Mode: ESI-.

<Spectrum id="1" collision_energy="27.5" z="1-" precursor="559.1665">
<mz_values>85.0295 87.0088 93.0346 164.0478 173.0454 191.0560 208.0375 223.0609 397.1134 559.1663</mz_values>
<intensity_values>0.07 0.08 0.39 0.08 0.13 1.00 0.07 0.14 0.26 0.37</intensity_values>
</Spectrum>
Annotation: Ion C24H31O15-, likely [M-H]- of C24H32O15; structure open. (p = 0.99).
Peaks:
85.0295 C4H5O2-
87.0088 C3H3O3-
93.0346 C6H5O-
173.0454 C7H9O5-
191.0560 C7H11O6-
223.0609 C11H11O5-
397.1134 C18H21O10-
559.1663 precursor
Ranked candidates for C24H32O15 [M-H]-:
13% COc1cc(C=CC(=O)OC2CC(O)(C(=O)O)CC(O)C2O)cc(OC)c1OC1OC(CO)C(O)C(O)C1O (in silico)
3% COc1cc(C=CC(=O)OC2CC(O)(C(=O)OC3OC(CO)C(O)C(O)C3O)CC(O)C2O)cc(OC)c1O (in silico)
3% COc1cc(C=CC(=O)OC2C(O)CC(O)(C(=O)O)CC2O)cc(OC)c1OC1OC(CO)C(O)C(O)C1O (in silico)
81% not listed

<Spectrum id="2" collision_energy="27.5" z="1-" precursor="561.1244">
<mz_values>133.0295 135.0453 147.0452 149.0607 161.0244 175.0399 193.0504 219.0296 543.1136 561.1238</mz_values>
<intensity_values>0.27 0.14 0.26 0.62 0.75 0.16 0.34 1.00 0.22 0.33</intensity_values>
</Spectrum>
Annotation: Ion C26H25O14-, likely [M-H]- of C26H26O14; structure open. (p = 0.99).
Peaks:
133.0295 C8H5O2-
135.0453 C8H7O2-
147.0452 C9H7O2-
149.0607 C9H9O2-
161.0244 C9H5O3-
175.0399 C10H7O3-
193.0504 C10H9O4-
219.0296 C11H7O5-
543.1136 C26H23O13- loss of H2O
561.1238 precursor

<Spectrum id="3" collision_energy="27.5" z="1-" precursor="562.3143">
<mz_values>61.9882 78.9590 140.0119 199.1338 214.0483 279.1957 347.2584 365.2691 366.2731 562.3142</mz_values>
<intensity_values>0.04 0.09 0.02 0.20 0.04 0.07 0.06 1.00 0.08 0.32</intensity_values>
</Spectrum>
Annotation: Ion C27H49NO9P-, likely [M-H]- of C27H50NO9P; structure open. Class: Glycerophospholipids. (p = 0.97).
Peaks:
78.9590 O3P-
199.1338 C11H19O3-
214.0483 C5H13NO6P-
365.2691 C22H37O4-
562.3142 precursor

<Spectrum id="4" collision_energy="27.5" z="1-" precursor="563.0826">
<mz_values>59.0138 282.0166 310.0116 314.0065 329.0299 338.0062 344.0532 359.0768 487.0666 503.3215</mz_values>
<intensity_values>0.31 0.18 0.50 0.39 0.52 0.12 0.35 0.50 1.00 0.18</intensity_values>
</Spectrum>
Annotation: Ion C28H19O13-, likely [M-H]- of C28H20O13; structure open. (p = 0.95).
Peaks:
59.0138 C2H3O2-
329.0299 C16H9O8-
344.0532 C17H12O8-•
487.0666 C26H15O10- loss of C2H4O3

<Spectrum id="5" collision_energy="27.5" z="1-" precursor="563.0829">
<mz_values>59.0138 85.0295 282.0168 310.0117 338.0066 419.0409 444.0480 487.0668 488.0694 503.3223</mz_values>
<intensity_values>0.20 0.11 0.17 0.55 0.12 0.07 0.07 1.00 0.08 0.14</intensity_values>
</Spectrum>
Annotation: Ion C28H19O13-, likely [M-H]- of C28H20O13; structure open. (p = 0.97).
Peaks:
59.0138 C2H3O2-
85.0295 C4H5O2-
487.0668 C26H15O10- loss of C2H4O3
